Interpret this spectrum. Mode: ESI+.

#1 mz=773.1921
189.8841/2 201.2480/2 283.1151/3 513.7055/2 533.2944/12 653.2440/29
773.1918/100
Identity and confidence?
Unknown. Observed at 2.5 min.

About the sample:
Study organism: Homo sapiens
Acquired on: Q Exactive
Preparation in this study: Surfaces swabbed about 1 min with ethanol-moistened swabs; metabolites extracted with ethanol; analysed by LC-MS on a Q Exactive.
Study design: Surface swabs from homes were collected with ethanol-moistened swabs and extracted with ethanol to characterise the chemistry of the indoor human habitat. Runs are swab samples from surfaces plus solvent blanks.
Setting: house
Material: surface swab
Extract: ethanol
Dataset: Homechem LCMS data
Accession: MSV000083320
